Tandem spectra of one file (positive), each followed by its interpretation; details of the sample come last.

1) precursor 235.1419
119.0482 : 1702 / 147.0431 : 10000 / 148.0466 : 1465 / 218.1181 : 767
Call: Likely formula C13H18N2O2 ([M+H]+, ion C13H19N2O2+). Confidence 0.99. RT = 1.6 min.
Ranked candidates for C13H18N2O2 [M+H]+: 0.30 Coumaroyl putrescin, NCCCCNC(=O)C=Cc1ccc(O)cc1; 0.70 something else
Annotated peaks: 119.0482 C8H7O+; 147.0431 C9H7O2+ (loss of C4H12N2); 218.1181 C13H16NO2+ (loss of NH3)

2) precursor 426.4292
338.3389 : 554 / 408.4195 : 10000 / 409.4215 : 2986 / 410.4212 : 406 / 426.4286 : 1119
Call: Likely formula C27H55NO2 ([M+H]+, ion C27H56NO2+). Likely class: Fatty Acyls. Confidence 0.98. RT = 9.3 min.
Ranked candidates for C27H55NO2 [M+H]+: 0.06 CCCCCNC(=O)CCCCCCCCCCCCCCCCCCCCCO (in silico); 0.05 CCCCCCCCCCCCCCCCCCCC(O)CC(=O)NCCCCC (in silico); 0.03 CCCCCCCCCC(O)CCCCCCCCCCCC(=O)NCCCCC (in silico); 0.86 something else
Annotated peaks: 338.3389 C22H44NO+ (loss of C5H12O); 408.4195 C27H54NO+ (loss of H2O); 426.4286 C27H56NO2+ (precursor)

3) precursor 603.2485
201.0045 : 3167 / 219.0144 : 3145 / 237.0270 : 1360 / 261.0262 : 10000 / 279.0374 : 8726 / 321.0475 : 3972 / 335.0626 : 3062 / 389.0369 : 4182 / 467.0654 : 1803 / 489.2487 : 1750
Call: Unknown. RT = 3.9 min

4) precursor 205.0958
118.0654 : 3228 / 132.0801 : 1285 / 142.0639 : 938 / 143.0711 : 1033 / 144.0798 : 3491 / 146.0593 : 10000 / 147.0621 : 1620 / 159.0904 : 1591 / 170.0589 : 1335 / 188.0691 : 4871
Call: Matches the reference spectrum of Tryptophan. Formula C11H12N2O2, ion [M+H]+, structure NC(Cc1c[nH]c2ccccc12)C(=O)O. RT = 1.1 min.
Annotated peaks: 118.0654 C8H8N+ (piece *c1c[nH]c2ccccc12); 132.0801 C9H10N+ (piece *Cc1c[nH]c2ccccc12); 142.0639 C10H8N+ (loss of CH5NO2); 144.0798 C10H10N+ (loss of CH3NO2); 146.0593 C9H8NO+ (loss of C2H5NO); 159.0904 C10H11N2+ tryptophan immonium; 170.0589 C11H8NO+ (loss of H2O + NH3); 188.0691 C11H10NO2+ (loss of NH3)

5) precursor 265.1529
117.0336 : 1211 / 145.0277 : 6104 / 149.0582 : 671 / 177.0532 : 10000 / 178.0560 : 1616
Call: [M+H]+ of Feruloylputrescine (C14H20N2O3); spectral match. COc1cc(C=CC(=O)NCCCCN)ccc1O A positional isomer or stereoisomer could give the same spectrum. (Phenylpropanoids and polyketides / Cinnamic acids and derivatives). RT = 2.0 min.
Annotated peaks: 117.0336 C8H5O+; 145.0277 C9H5O2+; 177.0532 C10H9O3+ feruloyl acylium

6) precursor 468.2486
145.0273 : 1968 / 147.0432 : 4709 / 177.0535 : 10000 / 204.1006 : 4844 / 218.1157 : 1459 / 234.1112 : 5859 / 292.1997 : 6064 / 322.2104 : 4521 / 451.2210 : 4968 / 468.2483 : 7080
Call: Composition C26H34N3O5+; not identified further. Confidence 1.00. RT = 3.0 min.
Annotated peaks: 147.0432 C9H7O2+; 177.0535 C10H9O3+; 204.1006 C12H14NO2+; 218.1157 C13H16NO2+; 234.1112 C13H16NO3+; 322.2104 C17H28N3O3+; 451.2210 C26H31N2O5+ (loss of NH3); 468.2483 C26H34N3O5+ (precursor)

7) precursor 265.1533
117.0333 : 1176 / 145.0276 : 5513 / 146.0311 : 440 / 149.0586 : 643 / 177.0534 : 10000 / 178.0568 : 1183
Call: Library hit: Feruloylputrescine; C14H20N2O3; [M+H]+; COc1cc(C=CC(=O)NCCCCN)ccc1O. RT = 2.0 min.
Annotated peaks: 117.0333 C8H5O+; 145.0276 C9H5O2+; 149.0586 C9H9O2+ (piece *C=Cc1ccc(O)c(OC)c1); 177.0534 C10H9O3+ feruloyl acylium

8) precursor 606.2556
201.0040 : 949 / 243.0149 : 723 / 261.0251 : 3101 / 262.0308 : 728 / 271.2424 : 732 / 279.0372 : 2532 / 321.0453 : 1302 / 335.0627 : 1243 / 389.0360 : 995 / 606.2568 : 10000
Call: No confident match or formula. RT = 4.0 min

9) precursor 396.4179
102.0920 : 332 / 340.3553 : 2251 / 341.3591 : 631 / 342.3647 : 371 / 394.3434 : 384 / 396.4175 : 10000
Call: Likely formula C26H53NO ([M+H]+, ion C26H54NO+). Confidence 0.93. RT = 9.8 min.
Ranked candidates for C26H53NO [M+H]+: 0.42 N-(2-methylpropyl)docosanamide, CCCCCCCCCCCCCCCCCCCCCC(=O)NCC(C)C; 0.15 N-butyldocosanamide, CCCCCCCCCCCCCCCCCCCCCC(=O)NCCCC; 0.43 something else
Annotated peaks: 102.0920 C5H12NO+; 340.3553 C22H46NO+ (loss of C4H8); 396.4175 C26H54NO+ (precursor)

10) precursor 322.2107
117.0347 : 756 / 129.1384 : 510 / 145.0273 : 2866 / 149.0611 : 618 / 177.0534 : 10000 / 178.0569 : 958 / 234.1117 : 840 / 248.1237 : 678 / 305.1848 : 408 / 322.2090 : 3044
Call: Likely formula C17H27N3O3 ([M+H]+, ion C17H28N3O3+). Confidence 1.00. RT = 1.3 min.
Ranked candidates for C17H27N3O3 [M+H]+: 0.30 COc1cc(C=CC(=O)NCCCCNCCCN)ccc1O; 0.07 COc1cc(C=CC(=O)NCCCNCCCCN)ccc1O (in silico); 0.63 something else
Annotated peaks: 117.0347 C8H5O+; 129.1384 C7H17N2+; 234.1117 C13H16NO3+ (loss of C4H12N2); 305.1848 C17H25N2O3+ (loss of NH3); 322.2090 C17H28N3O3+ (precursor)

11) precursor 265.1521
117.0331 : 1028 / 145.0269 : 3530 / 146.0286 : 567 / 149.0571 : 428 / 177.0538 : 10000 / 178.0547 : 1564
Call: [M+H]+, C14H20N2O3, COc1cc(C=CC(=O)NCCCCN)ccc1O, Feruloylputrescine [level 2]. Class: Phenylpropanoids and polyketides / Cinnamic acids and derivatives. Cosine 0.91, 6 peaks. RT = 1.8 min.
Annotated peaks: 117.0331 C8H5O+; 177.0538 C10H9O3+ feruloyl acylium

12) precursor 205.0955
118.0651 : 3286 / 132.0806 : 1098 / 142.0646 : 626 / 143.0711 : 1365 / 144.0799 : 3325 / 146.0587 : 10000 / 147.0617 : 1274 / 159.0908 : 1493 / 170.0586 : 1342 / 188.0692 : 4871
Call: Level 2: Tryptophan | C11H12N2O2 | [M+H]+ | NC(Cc1c[nH]c2ccccc12)C(=O)O. RT = 1.1 min.
Annotated peaks: 118.0651 C8H8N+ (piece *c1c[nH]c2ccccc12); 132.0806 C9H10N+ (piece *Cc1c[nH]c2ccccc12); 142.0646 C10H8N+ (loss of CH5NO2); 144.0799 C10H10N+ (loss of CH3NO2); 146.0587 C9H8NO+ (loss of C2H5NO); 159.0908 C10H11N2+ tryptophan immonium; 170.0586 C11H8NO+ (loss of H2O + NH3); 188.0692 C11H10NO2+ (loss of NH3)

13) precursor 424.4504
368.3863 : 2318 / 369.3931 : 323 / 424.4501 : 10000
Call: Composition C28H58NO+; not identified further. Likely class: Fatty Acyls. Confidence 0.99. RT = 10.7 min.
Annotated peaks: 368.3863 C24H50NO+ (loss of C4H8); 424.4501 C28H58NO+ (precursor)

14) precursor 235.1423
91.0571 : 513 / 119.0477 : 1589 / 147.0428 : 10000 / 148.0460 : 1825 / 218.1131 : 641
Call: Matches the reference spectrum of Coumaroyl putrescin. Formula C13H18N2O2, ion [M+H]+, structure NCCCCNC(=O)C=Cc1ccc(O)cc1. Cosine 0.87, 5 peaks. RT = 1.5 min.
Annotated peaks: 147.0428 C9H7O2+ coumaroyl acylium

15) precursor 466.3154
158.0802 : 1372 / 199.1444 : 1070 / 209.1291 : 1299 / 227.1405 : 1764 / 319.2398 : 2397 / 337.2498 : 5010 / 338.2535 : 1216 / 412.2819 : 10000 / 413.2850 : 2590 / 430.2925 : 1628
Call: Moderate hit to glycocholic acid, CC(CCC(=O)NCC(=O)O)C1CCC2C3C(O)CC4CC(O)CCC4(C)C3CC(O)C12C; C26H43NO6 as [M+H]+. The formula is firmer than the structure. (Lipids and lipid-like molecules > Steroids and steroid derivatives). RT = 4.1 min.
Annotated peaks: 158.0802 C7H12NO3+; 319.2398 C24H31+; 337.2498 C24H33O+; 430.2925 C26H40NO4+ (loss of 2 H2O)

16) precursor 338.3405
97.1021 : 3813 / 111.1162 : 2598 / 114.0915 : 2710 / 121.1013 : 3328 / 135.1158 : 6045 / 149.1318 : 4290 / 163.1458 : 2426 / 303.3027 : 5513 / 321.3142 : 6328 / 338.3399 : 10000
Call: C22H43NO, [M+H]+: FA 22:1 amide or an isomer (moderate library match). Double-bond position and branching are not determined. Belongs to fatty acid amide. RT = 8.6 min.
Annotated peaks: 97.1021 C7H13+; 111.1162 C8H15+; 114.0915 C6H12NO+; 121.1013 C9H13+; 135.1158 C10H15+; 149.1318 C11H17+; 303.3027 C22H39+ (loss of H2O + NH3); 321.3142 C22H41O+ (loss of NH3); 338.3399 C22H44NO+ (precursor)

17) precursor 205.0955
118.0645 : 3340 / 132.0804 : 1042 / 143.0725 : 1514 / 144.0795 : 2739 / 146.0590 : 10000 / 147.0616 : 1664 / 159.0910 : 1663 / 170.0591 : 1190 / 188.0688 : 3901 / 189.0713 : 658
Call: [M+H]+, C11H12N2O2, NC(Cc1c[nH]c2ccccc12)C(=O)O, Tryptophan [level 2]. Compound class: Organoheterocyclic compounds > Indoles and derivatives. RT = 1.1 min.
Annotated peaks: 118.0645 C8H8N+ (piece *c1c[nH]c2ccccc12); 132.0804 C9H10N+ (piece *Cc1c[nH]c2ccccc12); 144.0795 C10H10N+ (loss of CH3NO2); 146.0590 C9H8NO+ (loss of C2H5NO); 159.0910 C10H11N2+ tryptophan immonium; 170.0591 C11H8NO+ (loss of H2O + NH3)

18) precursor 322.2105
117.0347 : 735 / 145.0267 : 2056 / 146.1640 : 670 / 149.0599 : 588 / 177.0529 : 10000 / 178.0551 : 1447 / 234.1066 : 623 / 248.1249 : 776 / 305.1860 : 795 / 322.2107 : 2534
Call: Likely formula C17H27N3O3 ([M+H]+, ion C17H28N3O3+). Likely class: Phenols. Confidence 1.00. RT = 1.3 min.
Ranked candidates for C17H27N3O3 [M+H]+: 0.30 COc1cc(C=CC(=O)NCCCCNCCCN)ccc1O; 0.07 COc1cc(C=CC(=O)NCCCNCCCCN)ccc1O (in silico); 0.63 something else
Annotated peaks: 117.0347 C8H5O+; 146.1640 C7H20N3+; 149.0599 C9H9O2+; 305.1860 C17H25N2O3+ (loss of NH3); 322.2107 C17H28N3O3+ (precursor)

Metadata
Sample origin: Capsicum annuum
Instrument: maXis
Method: maXis QTOF, C18, positive mode
Material: flower
Dataset: 3D Nightshade MaXis
